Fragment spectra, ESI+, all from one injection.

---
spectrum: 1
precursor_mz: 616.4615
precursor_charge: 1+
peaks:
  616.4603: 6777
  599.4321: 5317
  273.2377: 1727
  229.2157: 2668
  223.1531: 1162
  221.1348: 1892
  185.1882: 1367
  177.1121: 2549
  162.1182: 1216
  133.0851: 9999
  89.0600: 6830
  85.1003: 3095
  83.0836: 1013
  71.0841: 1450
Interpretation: C30H66NO11+; most likely C30H62O11 as [M+NH4]+. No structure assigned. Likely class: Organooxygen compounds. Retention 19.8 min.
Structure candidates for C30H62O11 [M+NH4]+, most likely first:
- CCCCCCCCCCOCCOCCOCCOCCOCCOCCOCCOCCOCCOCCO 0.46
- not listed 0.54
Peak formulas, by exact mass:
- 85.1003: C6H13+
- 89.0600: C4H9O2+
- 133.0851: C6H13O3+
- 177.1121: C8H17O4+
- 223.1531: C10H23O5+
- 229.2157: C14H29O2+
- 599.4321: C30H63O11+ (loss of NH3)
- 616.4603: C30H66NO11+ (precursor)

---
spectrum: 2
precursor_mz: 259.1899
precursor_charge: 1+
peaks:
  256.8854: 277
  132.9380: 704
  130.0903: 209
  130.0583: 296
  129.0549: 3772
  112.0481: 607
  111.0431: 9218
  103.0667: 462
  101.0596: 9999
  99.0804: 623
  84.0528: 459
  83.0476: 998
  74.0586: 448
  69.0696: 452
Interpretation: C14H27O4+; most likely C14H26O4 as [M+H]+. No structure assigned. Likely class: Fatty Acyls. Retention 19.4 min.
Structure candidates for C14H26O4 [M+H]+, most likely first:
- Diisobutyl adipate, CC(C)COC(=O)CCCCC(=O)OCC(C)C 0.25
- dibutyladipate, CCCCOC(=O)CCCCC(=O)OCCCC 0.14
- not listed 0.61
Peak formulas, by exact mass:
- 69.0696: C5H9+
- 99.0804: C6H11O+
- 101.0596: C5H9O2+
- 111.0431: C6H7O2+
- 129.0549: C6H9O3+

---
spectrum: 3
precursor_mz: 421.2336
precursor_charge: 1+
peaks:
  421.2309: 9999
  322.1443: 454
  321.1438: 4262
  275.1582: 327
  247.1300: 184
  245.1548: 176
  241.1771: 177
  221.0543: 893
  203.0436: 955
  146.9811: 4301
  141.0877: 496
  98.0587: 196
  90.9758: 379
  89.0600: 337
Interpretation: C18H39NaO7P+; most likely C18H39O7P as [M+Na]+. No structure assigned. Likely class: Organic phosphoric acids and derivatives. Retention 19.7 min.
Structure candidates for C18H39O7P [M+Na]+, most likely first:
- Tri(butoxyethyl)phosphate, CCCCOCCOP(=O)(OCCOCCCC)OCCOCCCC 0.17
- not listed 0.83
Peak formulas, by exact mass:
- 89.0600: C4H9O2+
- 141.0877: C6H14NaO2+
- 146.9811: C2H5NaO4P+
- 203.0436: C6H13NaO4P+
- 221.0543: C6H15NaO5P+
- 241.1771: C12H26NaO3+
- 321.1438: C12H27NaO6P+
- 421.2309: C18H39NaO7P+ (precursor)

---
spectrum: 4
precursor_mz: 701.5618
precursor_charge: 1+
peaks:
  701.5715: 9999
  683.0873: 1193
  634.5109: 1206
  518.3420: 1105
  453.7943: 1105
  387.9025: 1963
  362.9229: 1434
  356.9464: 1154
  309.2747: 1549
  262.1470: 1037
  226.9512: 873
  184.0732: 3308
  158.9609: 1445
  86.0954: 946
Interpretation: Lipid: SM 34:2;O2 (C39H77N2O6P, [M+H]+). Retention 22.4 min.
Peak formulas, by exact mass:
- 86.0954: C5H12N+
- 184.0732: C5H15NO4P+

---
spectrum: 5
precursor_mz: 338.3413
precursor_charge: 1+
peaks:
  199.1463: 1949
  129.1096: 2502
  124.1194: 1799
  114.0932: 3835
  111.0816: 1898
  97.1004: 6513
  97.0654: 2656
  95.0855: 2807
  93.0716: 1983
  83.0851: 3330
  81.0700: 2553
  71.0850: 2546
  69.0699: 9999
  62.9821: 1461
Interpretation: The ion is C22H44NO+. Retention 21.0 min.
Peak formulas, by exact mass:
- 69.0699: C5H9+
- 71.0850: C5H11+
- 81.0700: C6H9+
- 83.0851: C6H11+
- 95.0855: C7H11+
- 97.0654: C6H9O+
- 97.1004: C7H13+

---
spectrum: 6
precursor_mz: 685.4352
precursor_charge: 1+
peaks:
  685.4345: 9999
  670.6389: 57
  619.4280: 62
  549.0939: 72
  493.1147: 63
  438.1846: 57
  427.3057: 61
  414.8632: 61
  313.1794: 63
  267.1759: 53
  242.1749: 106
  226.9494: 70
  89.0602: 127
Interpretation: Unknown. Retention 21.5 min.

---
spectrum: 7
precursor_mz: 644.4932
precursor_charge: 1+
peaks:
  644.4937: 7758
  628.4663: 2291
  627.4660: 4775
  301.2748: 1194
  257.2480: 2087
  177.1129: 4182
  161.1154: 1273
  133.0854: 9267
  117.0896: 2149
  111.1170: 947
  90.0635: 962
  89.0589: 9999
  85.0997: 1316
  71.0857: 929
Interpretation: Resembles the [M+NH4]+ spectrum of Polidocanol (CCCCCCCCCCCCOCCOCCOCCOCCOCCOCCOCCOCCOCCO, m/z 600.4681); the precursor differs by +C2H4O. Ion C32H70NO11+, neutral C32H66O11. The scaffold is a hypothesis. Retention 21.0 min.
Peak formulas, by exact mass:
- 71.0857: C5H11+
- 89.0589: C4H9O2+
- 111.1170: C8H15+
- 133.0854: C6H13O3+
- 257.2480: C16H33O2+
- 301.2748: C18H37O3+
- 627.4660: C32H67O11+ (loss of NH3)
- 644.4937: C32H70NO11+ (precursor)

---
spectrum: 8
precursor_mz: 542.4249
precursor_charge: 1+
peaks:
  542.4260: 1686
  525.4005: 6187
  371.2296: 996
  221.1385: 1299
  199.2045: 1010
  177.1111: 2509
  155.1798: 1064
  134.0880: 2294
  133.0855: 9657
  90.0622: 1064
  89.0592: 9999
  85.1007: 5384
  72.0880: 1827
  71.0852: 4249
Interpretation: C27H60NO9+; most likely C27H56O9 as [M+NH4]+. No structure assigned. Likely class: Organooxygen compounds. Retention 20.0 min.
Structure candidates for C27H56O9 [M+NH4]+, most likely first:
- CCCCCCCCCCCOCCOCCOCCOCCOCCOCCOCCOCCO 0.30
- CC(C)CCCCCCCCOCCOCCOCCOCCOCCOCCOCCOCCO (in silico) 0.03
- CCC(C)CCCCCCCOCCOCCOCCOCCOCCOCCOCCOCCO (in silico) 0.03
- not listed 0.64
Peak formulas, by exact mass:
- 71.0852: C5H11+
- 85.1007: C6H13+
- 89.0592: C4H9O2+
- 133.0855: C6H13O3+
- 155.1798: C11H23+
- 177.1111: C8H17O4+
- 199.2045: C13H27O+
- 221.1385: C10H21O5+
- 525.4005: C27H57O9+ (loss of NH3)
- 542.4260: C27H60NO9+ (precursor)

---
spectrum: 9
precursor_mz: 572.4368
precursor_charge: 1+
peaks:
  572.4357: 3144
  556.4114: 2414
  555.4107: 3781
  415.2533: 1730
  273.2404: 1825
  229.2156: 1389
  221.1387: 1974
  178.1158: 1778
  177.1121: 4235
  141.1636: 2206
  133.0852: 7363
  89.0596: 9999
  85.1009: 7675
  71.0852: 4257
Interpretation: C28H62NO10+; most likely C28H58O10 as [M+NH4]+. No structure assigned. Likely class: Organooxygen compounds. Retention 19.8 min.
Structure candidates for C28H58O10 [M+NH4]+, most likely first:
- CCCCCCCCCCOCCOCCOCCOCCOCCOCCOCCOCCOCCO 0.53
- CC(C)CCCCCCCOCCOCCOCCOCCOCCOCCOCCOCCOCCO 0.04
- not listed 0.43
Peak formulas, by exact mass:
- 71.0852: C5H11+
- 85.1009: C6H13+
- 89.0596: C4H9O2+
- 133.0852: C6H13O3+
- 141.1636: C10H21+
- 177.1121: C8H17O4+
- 221.1387: C10H21O5+
- 229.2156: C14H29O2+
- 273.2404: C16H33O3+
- 415.2533: C18H39O10+
- 555.4107: C28H59O10+ (loss of NH3)
- 572.4357: C28H62NO10+ (precursor)

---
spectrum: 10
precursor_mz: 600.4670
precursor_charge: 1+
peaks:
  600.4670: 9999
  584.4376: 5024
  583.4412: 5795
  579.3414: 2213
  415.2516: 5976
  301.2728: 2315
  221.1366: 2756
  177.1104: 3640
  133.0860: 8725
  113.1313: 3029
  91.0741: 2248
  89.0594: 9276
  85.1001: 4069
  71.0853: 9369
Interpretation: The ion is C30H66NO10+. Likely class: Organooxygen compounds. Retention 20.5 min.
Peak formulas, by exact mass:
- 71.0853: C5H11+
- 85.1001: C6H13+
- 89.0594: C4H9O2+
- 113.1313: C8H17+
- 133.0860: C6H13O3+
- 301.2728: C18H37O3+
- 415.2516: C18H39O10+
- 583.4412: C30H63O10+ (loss of NH3)
- 584.4376: C29H62NO10+ (loss of CH4)
- 600.4670: C30H66NO10+ (precursor)

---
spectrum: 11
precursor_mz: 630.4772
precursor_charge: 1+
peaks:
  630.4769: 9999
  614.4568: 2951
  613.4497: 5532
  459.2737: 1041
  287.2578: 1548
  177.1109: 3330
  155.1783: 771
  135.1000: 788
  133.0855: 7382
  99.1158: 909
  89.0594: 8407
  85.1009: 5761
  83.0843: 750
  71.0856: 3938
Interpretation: C31H68NO11+; most likely C31H64O11 as [M+NH4]+. No structure assigned. Likely class: Organooxygen compounds. Retention 20.1 min.
Structure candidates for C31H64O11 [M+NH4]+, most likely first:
- CCCCCCCCCCCOCCOCCOCCOCCOCCOCCOCCOCCOCCOCCO 0.48
- not listed 0.52
Peak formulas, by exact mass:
- 71.0856: C5H11+
- 85.1009: C6H13+
- 89.0594: C4H9O2+
- 99.1158: C7H15+
- 133.0855: C6H13O3+
- 155.1783: C11H23+
- 177.1109: C8H17O4+
- 287.2578: C17H35O3+
- 613.4497: C31H65O11+ (loss of NH3)
- 630.4769: C31H68NO11+ (precursor)

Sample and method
Organism: Homo sapiens
Instrument: 6540 Q-TOF LC/MS
This injection: material: MAIT cells (CD161+ TCR Va7.2+), intracellular extract; treatment: IL-12/IL-18 plus anti-CD3/CD28; time: 16 h
Project: Metabolomics Workbench ST001653 - GNPS Mucosal-Associated-Invariant-T (MAIT) cells stimulated with IL-12/IL-12, anti-CD3/CD28 or both for 16 hours
Accession: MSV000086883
